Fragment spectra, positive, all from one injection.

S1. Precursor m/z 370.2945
{"data": [[55.0550,3],[57.0707,4,"C4H9+"],[59.0612,10],[60.0816,11,"C3H10N+"],[67.0549,3],[69.0706,3],[81.0705,5,"C6H9+"],[83.0498,45,"C5H7O+"],[84.0530,7],[85.0290,100,"C4H5O2+"],[86.0323,4],[93.0703,4],[95.0860,4],[102.1282,6,"C6H16N+"],[121.1014,3],[147.0804,5,"C10H11O+"],[175.0155,7],[257.0573,6],[311.2218,4],[313.1198,26],[314.1230,15],[370.2949,51,"precursor"]]}
Best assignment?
acylcarnitine; CAR 14:1; C21H39NO4; [M+H]+. Retention time: 0.9 min.

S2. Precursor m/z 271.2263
{"data": [[55.0549,8,"C4H7+"],[57.0344,20,"C3H5O+"],[57.0707,53,"C4H9+"],[67.0549,15,"C5H7+"],[69.0706,14,"C5H9+"],[71.0862,49,"C5H11+"],[81.0705,26,"C6H9+"],[83.0863,15,"C6H11+"],[85.1017,27,"C6H13+"],[89.0602,10],[95.0860,43,"C7H11+"],[97.1017,13,"C7H13+"],[109.1016,25,"C8H13+"],[119.0857,9,"C9H11+"],[123.1174,11,"C9H15+"],[195.1373,15],[196.1409,12],[197.1903,11,"C13H25O+"],[215.2007,10,"C13H27O2+"],[240.1957,8],[255.1596,7],[271.2267,100,"precursor"]]}
What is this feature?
The ion is C16H31O3+. Retention time: 1.0 min.

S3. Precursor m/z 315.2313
{"data": [[67.0549,16,"C5H7+"],[69.0705,13,"C5H9+"],[79.0549,16,"C6H7+"],[81.0705,18,"C6H9+"],[85.0290,38,"C4H5O2+"],[91.0548,16,"C7H7+"],[93.0705,14,"C7H9+"],[117.0702,39,"C9H9+"],[129.0700,36,"C10H9+"],[131.0857,32,"C10H11+"],[143.0858,35,"C11H11+"],[145.1011,15,"C11H13+"],[157.1011,29,"C12H13+"],[171.1168,25,"C13H15+"],[181.1010,14],[185.0962,17,"C13H13O+"],[199.1118,22,"C14H15O+"],[241.1949,31,"C18H25+"],[265.1947,13,"C20H25+"],[283.2054,37,"C20H27O+"],[284.0630,19],[315.2318,100,"precursor"]]}
Identity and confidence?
The ion is C21H31O2+. Retention time: 1.0 min.

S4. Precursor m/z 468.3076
{"data": [[57.0707,2],[59.0612,16],[60.0816,7,"C3H10N+"],[71.0607,1],[71.0735,2],[71.0862,3],[74.0971,3],[81.0706,2],[86.0970,34,"C5H12N+"],[88.1126,4,"C5H14N+"],[89.0604,2],[95.0859,2],[101.0597,1],[104.1074,27,"C5H14NO+"],[125.0000,3],[133.0862,1],[139.0155,26,"C3H8O4P+"],[184.0733,30],[198.0889,100,"C6H17NO4P+"],[199.0926,4],[271.2263,5,"C16H31O3+"],[468.3084,45,"precursor"]]}
Annotation?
Fragments are those of a lysophosphatidylcholine. Mass fits LPC 14:0, C22H46NO7P, as [M+H]+. Retention time: 1.0 min.

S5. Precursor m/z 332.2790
{"data": [[57.0707,4,"C4H9+"],[69.0706,2],[70.0658,12,"C4H8N+"],[71.0862,4,"C5H11+"],[81.0703,2],[85.1018,2],[88.0763,26,"C4H10NO+"],[101.0601,2],[102.0918,17,"C5H12NO+"],[103.0394,27,"C4H7O3+"],[105.0703,2],[117.0699,2],[119.0858,2],[131.0858,2],[159.0806,2],[189.1638,3],[256.2632,89,"C16H34NO+"],[257.2666,10],[283.2063,2],[301.2154,2],[315.2311,2],[332.2793,100,"precursor"]]}
Which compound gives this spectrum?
Tentative composition C18H38NO4+. Retention time: 1.0 min.

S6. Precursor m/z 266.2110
{"data": [[57.0706,30,"C4H9+"],[59.0612,7],[81.0706,8,"C6H9+"],[83.0859,9,"C6H11+"],[93.0704,9,"C7H9+"],[95.0862,22,"C7H11+"],[105.0704,7,"C8H9+"],[107.0860,11,"C8H11+"],[109.0652,8,"C7H9O+"],[109.1016,10,"C8H13+"],[116.1437,100],[119.0858,11,"C9H11+"],[121.1015,8,"C9H13+"],[123.0808,18,"C8H11O+"],[133.0650,23,"C9H9O+"],[135.1169,8,"C10H15+"],[149.0235,28],[161.0598,7],[165.0912,41,"C10H13O2+"],[207.1019,8],[235.1322,9],[266.2113,11,"precursor"]]}
What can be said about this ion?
The ion is C16H28NO2+. Retention time: 1.0 min.

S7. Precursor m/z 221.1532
{"data": [[57.0707,100,"C4H9+"],[58.0740,4],[59.0499,2],[91.0547,2],[105.0704,2],[119.0858,11,"C9H11+"],[121.0652,2],[121.1014,2],[123.0807,2],[133.1010,2],[137.0598,15,"C8H9O2+"],[137.0961,11,"C9H13O+"],[147.0804,8,"C10H11O+"],[151.0753,8,"C9H11O2+"],[161.0959,3],[164.1068,2],[165.0547,2],[165.0910,46,"C10H13O2+"],[166.0944,3],[175.1480,3],[179.1066,2],[221.1533,15,"precursor"]]}
Annotation?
The ion is C14H21O2+. Retention time: 1.0 min.

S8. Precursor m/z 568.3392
{"data": [[59.0612,9],[60.0816,5,"C3H10N+"],[71.0737,1],[74.0971,3],[86.0970,21,"C5H12N+"],[91.0545,1],[104.1074,20,"C5H14NO+"],[125.0000,11,"C2H6O4P+"],[184.0733,100],[185.0770,3],[427.2617,3],[550.3305,2],[568.3408,14,"precursor"]]}
Identity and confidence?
LPC 22:6, C30H50NO7P, [M+H]+; lysophosphatidylcholine by its class-specific fragments. Retention time: 1.1 min.

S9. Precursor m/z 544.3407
{"data": [[59.0612,5],[60.0816,4],[86.0970,18,"C5H12N+"],[88.1126,2],[102.1282,3],[104.1074,3],[119.0858,1],[125.0000,10,"C2H6O4P+"],[184.0733,100],[185.0768,2],[544.3406,7,"precursor"]]}
Annotation?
lysophosphatidylcholine; LPC 20:4; C28H50NO7P; [M+H]+. Double-bond position and branching are not determined. Retention time: 1.1 min.

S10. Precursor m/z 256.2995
{"data": [[57.0707,3,"C4H9+"],[58.0661,1,"C3H8N+"],[60.0816,10,"C3H10N+"],[69.0708,1,"C5H9+"],[70.0661,1],[71.0862,2,"C5H11+"],[81.0707,1],[85.1019,1,"C6H13+"],[88.0762,3],[95.0859,1],[109.1019,1],[121.1020,1],[141.0002,2],[158.0271,1],[215.1640,2],[256.3008,100,"precursor"]]}
Best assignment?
The ion is C17H38N+. Retention time: 1.1 min.

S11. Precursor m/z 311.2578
{"data": [[55.0551,17,"C4H7+"],[59.0500,16,"C3H7O+"],[67.0550,66,"C5H7+"],[69.0706,54,"C5H9+"],[71.0499,18,"C4H7O+"],[71.0862,14,"C5H11+"],[79.0549,14,"C6H7+"],[81.0705,100,"C6H9+"],[83.0862,28,"C6H11+"],[85.0653,17,"C5H9O+"],[93.0704,20,"C7H9+"],[95.0860,71,"C7H11+"],[99.0809,14,"C6H11O+"],[103.0759,30,"C5H11O2+"],[107.0859,16,"C8H11+"],[109.1016,32,"C8H13+"],[119.0859,14,"C9H11+"],[121.1015,17,"C9H13+"],[123.1171,21,"C9H15+"],[147.1169,19,"C11H15+"],[279.2323,46,"C18H31O2+"],[311.2578,26,"precursor"]]}
What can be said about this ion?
The ion is C19H35O3+. Retention time: 1.2 min.

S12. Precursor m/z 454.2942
{"data": [[57.0705,2],[59.0612,20],[60.0816,7,"C3H10N+"],[71.0735,2],[71.0861,2],[83.0860,1],[86.0970,26,"C5H12N+"],[95.0859,2],[99.0445,2],[104.1074,75,"C5H14NO+"],[105.1106,2],[119.0859,1],[125.0000,11,"C2H6O4P+"],[184.0733,100],[185.0766,3],[247.1687,2],[258.1091,2],[271.2266,3],[436.2819,6,"C21H43NO6P+"],[454.2924,40,"precursor"]]}
What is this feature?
lysophosphatidylcholine; LPC 13:0; C21H44NO7P; [M+H]+. Retention time: 1.2 min.

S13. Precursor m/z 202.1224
{"data": [[102.0917,1],[119.0191,1],[145.0885,1],[160.0457,1],[173.0838,1],[174.0913,41,"C11H12NO+"],[175.0947,4],[202.1225,100,"precursor"]]}
What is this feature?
The ion is C13H16NO+. Retention time: 1.3 min.

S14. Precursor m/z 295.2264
{"data": [[67.0550,34,"C5H7+"],[69.0706,32,"C5H9+"],[71.0862,16,"C5H11+"],[79.0549,25,"C6H7+"],[81.0341,26,"C5H5O+"],[81.0705,37,"C6H9+"],[91.0548,15,"C7H7+"],[93.0704,36,"C7H9+"],[95.0496,24,"C6H7O+"],[95.0859,19,"C7H11+"],[105.0702,15,"C8H9+"],[107.0859,27,"C8H11+"],[109.1016,17,"C8H13+"],[121.1014,14,"C9H13+"],[133.1013,19,"C10H13+"],[135.1171,14,"C10H15+"],[147.1166,15,"C11H15+"],[151.1118,40,"C10H15O+"],[161.1324,17,"C12H17+"],[179.1432,15,"C12H19O+"],[277.2160,100,"C18H29O2+"],[278.2197,16]]}
What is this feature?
The ion is C18H31O3+. Retention time: 1.3 min.

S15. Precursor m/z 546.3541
{"data": [[59.0612,4],[60.0816,6,"C3H10N+"],[71.0862,3],[86.0969,26,"C5H12N+"],[89.0602,6],[104.1074,46,"C5H14NO+"],[105.1108,2],[111.0807,3],[121.0651,3],[124.9999,13,"C2H6O4P+"],[133.0860,4],[147.0803,17,"C10H11O+"],[153.0908,3],[171.1013,4,"C9H15O3+"],[184.0732,100],[185.0768,5],[189.1120,5,"C9H17O4+"],[335.1843,2],[353.1957,6],[528.3439,3],[529.3724,5],[546.3535,24,"precursor"]]}
Best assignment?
Lipid: LPC 20:3 (C28H52NO7P, [M+H]+). The chain is known only by its carbons and double bonds. Retention time: 1.4 min.

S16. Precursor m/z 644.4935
{"data": [[57.0707,1],[59.0612,5],[73.0290,1],[73.0654,2],[86.0970,1],[87.0446,7,"C4H7O2+"],[89.0602,100,"C4H9O2+"],[90.0635,3],[131.0701,2],[133.0860,49,"C6H13O3+"],[134.0896,2],[177.1122,14,"C8H17O4+"],[184.0733,5],[221.1382,3],[265.1642,1],[283.1756,1],[371.2285,1],[415.2554,2],[459.2799,42,"C20H43O11+"],[460.2832,5],[627.4672,1],[644.4932,20,"precursor"]]}
What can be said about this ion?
Ion C32H70NO11+, likely [M+NH4]+ of C32H66O11; structure open. Retention time: 1.4 min.
Ranked candidates for C32H66O11 [M+NH4]+: 0.37 CCCCCCCCCCCCOCCOCCOCCOCCOCCOCCOCCOCCOCCOCCO; 0.06 CC(C)CC(C)CC(CC(C)C)OCCOCCOCCOCCOCCOCCOCCOCCOCCOCCO; 0.04 CCCCCCCCCCC(C)OCCOCCOCCOCCOCCOCCOCCOCCOCCOCCO (in silico); 0.53 none of these

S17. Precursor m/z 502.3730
{"data": [[57.0707,24,"C4H9+"],[59.0612,58],[71.0862,42,"C5H11+"],[81.0705,29,"C6H9+"],[86.0970,57],[88.1126,100],[89.0603,74],[91.0547,30,"C7H7+"],[93.0705,24,"C7H9+"],[95.0861,20,"C7H11+"],[121.0650,38,"C8H9O+"],[133.0861,33],[133.1012,94,"C10H13+"],[147.0805,81,"C10H11O+"],[149.0961,21,"C10H13O+"],[153.0911,21,"C9H13O2+"],[165.0907,29,"C10H13O2+"],[171.1017,25,"C9H15O3+"],[189.1122,31,"C9H17O4+"],[359.2059,45,"C18H31O7+"],[361.2731,35],[485.3480,73,"C27H49O7+"]]}
Annotation?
The ion is C27H52NO7+. Retention time: 1.4 min.

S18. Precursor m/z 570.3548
{"data": [[59.0612,48],[60.0644,2],[60.0815,6,"C3H10N+"],[71.0737,3],[74.0971,5,"C4H12N+"],[79.0549,1],[81.0705,1],[86.0970,31,"C5H12N+"],[88.1125,5,"C5H14N+"],[89.0602,1],[91.0547,1],[91.9359,1],[93.0704,1],[95.0861,3],[104.1074,60,"C5H14NO+"],[105.1107,2],[125.0001,13,"C2H6O4P+"],[184.0733,100],[185.0769,4],[552.3442,3],[570.3543,32,"precursor"]]}
Annotation?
lysophosphatidylcholine; LPC 22:5; C30H52NO7P; [M+H]+. Retention time: 1.4 min.

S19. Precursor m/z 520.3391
{"data": [[57.0706,2],[59.0611,2],[60.0816,8,"C3H10N+"],[67.0549,2],[71.0736,2],[81.0703,2],[86.0970,33,"C5H12N+"],[87.1002,2],[95.0860,2],[104.1074,93,"C5H14NO+"],[105.1107,8],[124.9999,14,"C2H6O4P+"],[146.9817,7],[184.0733,100],[185.0770,3],[307.1097,2],[314.2780,2],[363.1723,2],[460.2520,9],[461.2515,3],[502.3291,5,"C26H49NO6P+"],[520.3394,44,"precursor"]]}
Which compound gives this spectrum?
Ion C26H51NO7P+, likely [M+H]+ of C26H50NO7P; structure open. Retention time: 1.5 min.

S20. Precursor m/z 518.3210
{"data": [[57.0706,3,"C4H9+"],[60.0814,2,"C3H10N+"],[71.0737,2],[71.0862,4,"C5H11+"],[81.0703,2,"C6H9+"],[83.0860,2,"C6H11+"],[85.1019,3,"C6H13+"],[86.0970,24,"C5H12N+"],[95.0858,3,"C7H11+"],[104.1074,100,"C5H14NO+"],[105.1108,2],[109.1015,2,"C8H13+"],[146.9817,29,"C2H5NaO4P+"],[313.2733,14,"C19H37O3+"],[314.2767,2],[415.2222,1,"C19H37NaO6P+"],[459.2480,49,"C21H41NaO7P+"],[460.2518,8],[518.3214,47,"precursor"]]}
What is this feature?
Lipid LPC 16:0 (C24H50NO7P, [M+Na]+), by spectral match. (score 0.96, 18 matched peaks). Retention time: 1.5 min.

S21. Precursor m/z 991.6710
{"data": [[71.0736,2],[86.0970,21,"C5H12N+"],[98.9846,1],[104.1074,63,"C5H14NO+"],[105.1107,1],[124.9999,10,"C2H6O4P+"],[184.0732,100],[185.0768,3],[313.2740,2],[478.3293,6],[496.3397,35,"C24H51NO7P+"],[497.3425,5],[599.4405,2],[991.6714,29,"precursor"]]}
What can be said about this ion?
The ion is C48H101N2O14P2+. Retention time: 1.5 min.

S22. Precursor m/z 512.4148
{"data": [[57.0706,5,"C4H9+"],[59.0612,2],[71.0862,6,"C5H11+"],[85.1017,4],[86.0969,3],[87.0447,3],[89.0602,100,"C4H9O2+"],[90.0636,2],[101.0599,3],[111.0445,2],[129.0550,2],[133.0860,52,"C6H13O3+"],[134.0896,2],[177.1119,12,"C8H17O4+"],[184.0731,9],[221.1392,3],[239.1497,2],[283.1743,2],[327.2011,72,"C14H31O8+"],[328.2042,6],[495.3900,2],[512.4148,10,"precursor"]]}
Identity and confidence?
Ion C26H58NO8+, likely [M+NH4]+ of C26H54O8; structure open. Retention time: 1.5 min.
Ranked candidates for C26H54O8 [M+NH4]+: 0.30 Dodecylheptaglycol, CCCCCCCCCCCCOCCOCCOCCOCCOCCOCCOCCO; 0.05 CCCCCCCCCCC(C)OCCOCCOCCOCCOCCOCCOCCO (in silico); 0.65 none of these

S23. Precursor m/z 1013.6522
{"data": [[71.0737,3],[81.0703,1],[85.1019,1],[86.0970,19,"C5H12N+"],[95.0859,2],[104.1074,100,"C5H14NO+"],[105.1106,3],[146.9818,21],[184.0735,4],[313.2737,12],[314.2767,1],[459.2480,63],[460.2520,9],[510.3566,1],[518.3218,58],[519.3244,10],[1013.6536,42,"precursor"]]}
Annotation?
The ion is C48H100N2NaO14P2+. Likely class: Glycerophospholipids. Retention time: 1.5 min.

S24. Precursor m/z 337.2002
{"data": [[55.0551,13,"C4H7+"],[57.0708,17,"C4H9+"],[67.0549,19,"C5H7+"],[69.0342,13,"C4H5O+"],[69.0706,17,"C5H9+"],[79.0550,21,"C6H7+"],[81.0705,34,"C6H9+"],[83.0862,13,"C6H11+"],[85.0653,22,"C5H9O+"],[91.0545,12,"C7H7+"],[93.0704,18,"C7H9+"],[95.0861,18,"C7H11+"],[107.0859,14,"C8H11+"],[109.0652,18,"C7H9O+"],[111.0808,32,"C7H11O+"],[127.0755,19,"C7H11O2+"],[133.1013,30,"C10H13+"],[147.1169,23,"C11H15+"],[149.0961,100,"C10H13O+"],[153.0910,23,"C9H13O2+"],[171.1019,32,"C9H15O3+"],[189.1120,17,"C9H17O4+"]]}
Best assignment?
Ion C19H29O5+, likely [M+H]+ of C19H28O5; structure open. Retention time: 1.5 min.

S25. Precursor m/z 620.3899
{"data": [[59.0609,2],[60.0816,4,"C3H10N+"],[71.0734,1],[86.0970,22,"C5H12N+"],[88.1129,4],[104.1075,3],[125.0000,11,"C2H6O4P+"],[184.0733,100],[185.0768,4],[620.3920,21,"precursor"]]}
Which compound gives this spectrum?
The ion is C31H59NO9P+. Retention time: 1.5 min.

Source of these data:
Source: Homo sapiens
Preparation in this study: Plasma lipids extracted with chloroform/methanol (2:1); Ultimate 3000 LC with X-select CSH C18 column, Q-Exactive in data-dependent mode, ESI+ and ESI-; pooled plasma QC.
Material: plasma
Extract: chloroform/methanol (2:1)
Data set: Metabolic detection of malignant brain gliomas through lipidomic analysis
Keywords: Malignant brain gliomas, Lipidomics
Accession: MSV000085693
